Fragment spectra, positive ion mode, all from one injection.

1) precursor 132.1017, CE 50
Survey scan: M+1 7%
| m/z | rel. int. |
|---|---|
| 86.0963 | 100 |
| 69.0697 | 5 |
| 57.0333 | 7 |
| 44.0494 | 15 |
Level 3: C6H13NO2 | [M+H]+ | Leucine or isomer | CC(C)CC(N)C(=O)O Could also be Norleucine (CCCCC(N)C(=O)O). Compound class: Organic acids and derivatives > Carboxylic acids and derivatives. RT 17.8 min.
Fragment ions: 44.0494: C2H6N+ | 69.0697: C5H9+ | 86.0963: C5H12N+

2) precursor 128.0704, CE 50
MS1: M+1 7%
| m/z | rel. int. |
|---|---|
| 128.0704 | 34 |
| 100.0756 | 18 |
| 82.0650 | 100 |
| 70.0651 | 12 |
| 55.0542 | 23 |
Ion formula C6H10NO2+; adduct and structure open. RT 17.9 min.
Structure candidates, most likely first: O=C(O)C1=NCCCC1 as [M+H]+: 0.31 | Isoguvacine, O=C(O)C1=CCNCC1 as [M+H]+: 0.07 | O=C(O)C1CCC(O)CN1 as [M+H-H2O]+: 0.04 | 4-Methylene-proline, C=C1CNC(C(=O)O)C1 as [M+H]+: 0.04 | none of these: 0.54
Fragment ions: 55.0542: C4H7+ | 70.0651: C4H8N+ | 82.0650: C5H8N+ | 100.0756: C5H10NO+ | 128.0704: precursor

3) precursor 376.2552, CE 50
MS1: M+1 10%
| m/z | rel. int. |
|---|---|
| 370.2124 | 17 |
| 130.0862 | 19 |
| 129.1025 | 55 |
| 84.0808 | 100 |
Likely formula C16H33N5O5 ([M+H]+, ion C16H34N5O5+). Class: Polypeptides. RT 17.9 min.
Structure candidates for C16H33N5O5 [M+H]+, most likely first: lysylthreonyllysine, CC(O)C(NC(=O)C(N)CCCCN)C(=O)NC(CCCCN)C(=O)O: 0.21 | threonyllysyllysine, CC(O)C(N)C(=O)NC(CCCCN)C(=O)NC(CCCCN)C(=O)O: 0.06 | none of these: 0.73
Fragment ions: 84.0808: C5H10N+ | 129.1025: C6H13N2O+ | 130.0862: C6H12NO2+

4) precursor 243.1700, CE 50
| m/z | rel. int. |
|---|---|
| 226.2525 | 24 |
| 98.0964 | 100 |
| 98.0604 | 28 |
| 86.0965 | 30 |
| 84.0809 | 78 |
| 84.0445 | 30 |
Ion formula C12H23N2O3+; adduct and structure open. RT 17.9 min.
Fragment ions: 84.0445: C4H6NO+ | 84.0809: C5H10N+ | 86.0965: C5H12N+ | 98.0604: C5H8NO+ | 98.0964: C6H12N+

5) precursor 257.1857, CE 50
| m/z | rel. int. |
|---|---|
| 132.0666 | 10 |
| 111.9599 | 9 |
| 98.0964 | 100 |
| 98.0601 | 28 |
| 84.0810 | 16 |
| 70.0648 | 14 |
Ion formula C13H25N2O3+; adduct and structure open. RT 17.9 min.
Fragment ions: 70.0648: C4H8N+ | 84.0810: C5H10N+ | 98.0601: C5H8NO+ | 98.0964: C6H12N+

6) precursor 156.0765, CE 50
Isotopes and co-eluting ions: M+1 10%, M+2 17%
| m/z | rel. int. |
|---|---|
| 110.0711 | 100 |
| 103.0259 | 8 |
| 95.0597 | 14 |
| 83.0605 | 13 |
Best structure, with high confidence: histidine, NC(Cc1c[nH]cn1)C(=O)O (C6H9N3O2, [M+H]+). Class: Carboxylic acids and derivatives. RT 17.9 min.
Structure candidates for C6H9N3O2 [M+H]+, most likely first: histidine, NC(Cc1c[nH]cn1)C(=O)O: 0.94 | none of these: 0.06
Fragment ions: 83.0605: C4H7N2+ (piece *Cc1c[nH]cn1) | 95.0597: C5H7N2+ | 110.0711: C5H8N3+ histidine immonium

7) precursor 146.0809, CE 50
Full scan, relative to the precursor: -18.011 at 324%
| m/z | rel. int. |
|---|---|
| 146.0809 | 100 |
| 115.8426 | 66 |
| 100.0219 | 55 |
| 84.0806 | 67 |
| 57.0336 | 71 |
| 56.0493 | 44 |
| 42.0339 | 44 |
Ion formula C6H12NO3+; adduct and structure open. RT 17.9 min.
Fragment ions: 42.0339: C2H4N+ | 56.0493: C3H6N+ | 57.0336: C3H5O+ | 84.0806: C5H10N+ | 146.0809: precursor

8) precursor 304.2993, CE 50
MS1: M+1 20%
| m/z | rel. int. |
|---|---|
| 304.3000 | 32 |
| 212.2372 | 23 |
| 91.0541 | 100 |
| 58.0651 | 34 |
Benzododecinium, CCCCCCCCCCCC[N+](C)(C)Cc1ccccc1 or a close isomer (C21H38N, [M]+). Class: Benzene and substituted derivatives. RT 17.9 min.
Structure candidates for C21H38N [M]+, most likely first: Benzododecinium, CCCCCCCCCCCC[N+](C)(C)Cc1ccccc1: 0.97 | none of these: 0.03
Fragment ions: 58.0651: C3H8N+ | 91.0541: C7H7+ | 212.2372: C14H30N+ | 304.3000: precursor

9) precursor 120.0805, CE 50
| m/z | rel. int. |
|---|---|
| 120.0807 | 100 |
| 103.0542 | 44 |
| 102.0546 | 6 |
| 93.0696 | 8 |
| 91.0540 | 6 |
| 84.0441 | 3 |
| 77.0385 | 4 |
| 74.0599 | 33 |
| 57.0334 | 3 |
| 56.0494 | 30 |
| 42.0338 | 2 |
Ion formula C8H10N+; adduct and structure open. May be an in-source fragment. RT 17.9 min.
Fragment ions: 42.0338: C2H4N+ | 56.0494: C3H6N+ | 77.0385: C6H5+ | 91.0540: C7H7+ | 93.0696: C7H9+ | 103.0542: C8H7+ | 120.0807: precursor

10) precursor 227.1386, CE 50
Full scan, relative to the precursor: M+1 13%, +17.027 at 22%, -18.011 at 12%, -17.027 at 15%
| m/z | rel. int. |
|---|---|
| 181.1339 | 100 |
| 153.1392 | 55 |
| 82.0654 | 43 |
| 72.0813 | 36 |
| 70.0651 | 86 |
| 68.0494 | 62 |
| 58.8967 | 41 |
Likely formula C11H18N2O3 ([M+H]+, ion C11H19N2O3+). Class: Carboxylic acids and derivatives. RT 17.9 min.
Structure candidates for C11H18N2O3 [M+H]+, most likely first: CC(C)C(NC(=O)C1=NCCCC1)C(=O)O (in silico): 0.10 | none of these: 0.90
Fragment ions: 68.0494: C4H6N+ | 70.0651: C4H8N+ | 72.0813: C4H10N+ | 82.0654: C5H8N+ | 153.1392: C9H17N2+ | 181.1339: C10H17N2O+

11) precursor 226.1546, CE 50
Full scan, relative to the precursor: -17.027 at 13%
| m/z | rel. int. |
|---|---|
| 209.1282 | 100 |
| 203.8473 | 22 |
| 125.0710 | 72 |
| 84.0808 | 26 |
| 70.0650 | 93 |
Likely formula C11H19N3O2 ([M+H]+, ion C11H20N3O2+). Class: Carboxylic acids and derivatives. RT 17.9 min.
Structure candidates for C11H19N3O2 [M+H]+, most likely first: NCCCCC1NC(=O)C2CCCN2C1=O: 0.30 | none of these: 0.70
Fragment ions: 70.0650: C4H8N+ | 84.0808: C5H10N+ | 125.0710: C6H9N2O+ | 209.1282: C11H17N2O2+

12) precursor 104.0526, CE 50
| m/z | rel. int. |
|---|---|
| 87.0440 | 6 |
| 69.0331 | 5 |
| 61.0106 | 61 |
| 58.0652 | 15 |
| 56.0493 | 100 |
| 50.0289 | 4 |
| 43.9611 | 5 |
Ion formula C4H10NS+; adduct and structure open. May be an in-source fragment. RT 17.9 min.
Fragment ions: 56.0493: C3H6N+ | 58.0652: C3H8N+ | 61.0106: C2H5S+

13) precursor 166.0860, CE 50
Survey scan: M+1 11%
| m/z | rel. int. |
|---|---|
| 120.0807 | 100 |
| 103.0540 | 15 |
Neutral formula C9H11NO2 ([M+H]+); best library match Phenylalanine, SMILES NC(Cc1ccccc1)C(=O)O. Isomers are not excluded. Belongs to Carboxylic acids and derivatives. RT 17.9 min.
Fragment ions: 103.0540: C8H7+ | 120.0807: C8H10N+

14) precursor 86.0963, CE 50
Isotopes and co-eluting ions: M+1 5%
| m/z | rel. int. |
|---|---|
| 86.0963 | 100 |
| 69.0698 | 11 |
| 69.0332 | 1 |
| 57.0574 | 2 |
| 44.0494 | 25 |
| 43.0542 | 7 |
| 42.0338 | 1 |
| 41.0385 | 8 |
Ion formula C5H12N+; adduct and structure open. May be an in-source fragment. RT 17.9 min.
Fragment ions: 41.0385: C3H5+ | 42.0338: C2H4N+ | 43.0542: C3H7+ | 44.0494: C2H6N+ | 69.0698: C5H9+ | 86.0963: precursor

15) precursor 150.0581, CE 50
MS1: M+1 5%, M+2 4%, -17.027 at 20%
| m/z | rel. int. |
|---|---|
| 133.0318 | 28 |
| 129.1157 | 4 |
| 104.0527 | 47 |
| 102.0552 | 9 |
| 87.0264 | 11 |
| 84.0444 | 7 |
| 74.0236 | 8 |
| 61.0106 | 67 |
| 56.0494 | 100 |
C5H11NO2S, seen as [M+H]+. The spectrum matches Methionine, CSCCC(N)C(=O)O (MSI level 2). Class: Organic acids and derivatives > Carboxylic acids and derivatives. RT 17.9 min.
Fragment ions: 56.0494: C3H6N+ | 61.0106: C2H5S+ | 74.0236: C2H4NO2+ | 84.0444: C4H6NO+ | 87.0264: C4H7S+ | 102.0552: C4H8NO2+ | 104.0527: C4H10NS+ | 133.0318: C5H9O2S+

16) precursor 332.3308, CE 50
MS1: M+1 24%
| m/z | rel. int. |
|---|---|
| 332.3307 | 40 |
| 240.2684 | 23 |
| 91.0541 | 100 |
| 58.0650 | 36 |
Benzyl-dimethyl-tetradecylammonium, CCCCCCCCCCCCCC[N+](C)(C)Cc1ccccc1 or a close isomer (C23H42N, [M]+). Class: Benzene and substituted derivatives. RT 17.9 min.
Structure candidates for C23H42N [M]+, most likely first: Benzyl-dimethyl-tetradecylammonium, CCCCCCCCCCCCCC[N+](C)(C)Cc1ccccc1: 0.97 | none of these: 0.03
Fragment ions: 58.0650: C3H8N+ | 91.0541: C7H7+ | 240.2684: C16H34N+ | 332.3307: precursor

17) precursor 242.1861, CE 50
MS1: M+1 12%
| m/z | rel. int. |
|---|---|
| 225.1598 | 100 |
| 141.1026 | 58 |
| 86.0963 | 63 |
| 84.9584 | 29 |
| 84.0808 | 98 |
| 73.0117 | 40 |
Ion formula C12H24N3O2+; adduct and structure open. RT 17.9 min.
Fragment ions: 84.0808: C5H10N+ | 86.0963: C5H12N+ | 141.1026: C7H13N2O+ | 225.1598: C12H21N2O2+

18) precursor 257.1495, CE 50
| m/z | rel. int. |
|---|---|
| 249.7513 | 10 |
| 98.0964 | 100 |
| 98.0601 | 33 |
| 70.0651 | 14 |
Ion formula C12H21N2O4+; adduct and structure open. RT 17.9 min.
Fragment ions: 70.0651: C4H8N+ | 98.0601: C5H8NO+ | 98.0964: C6H12N+

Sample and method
Mass spectrometer: Thermo Orbitrap Exploris 240
Run type: pooled QC
Sample: material: Bacterial cells
Dataset: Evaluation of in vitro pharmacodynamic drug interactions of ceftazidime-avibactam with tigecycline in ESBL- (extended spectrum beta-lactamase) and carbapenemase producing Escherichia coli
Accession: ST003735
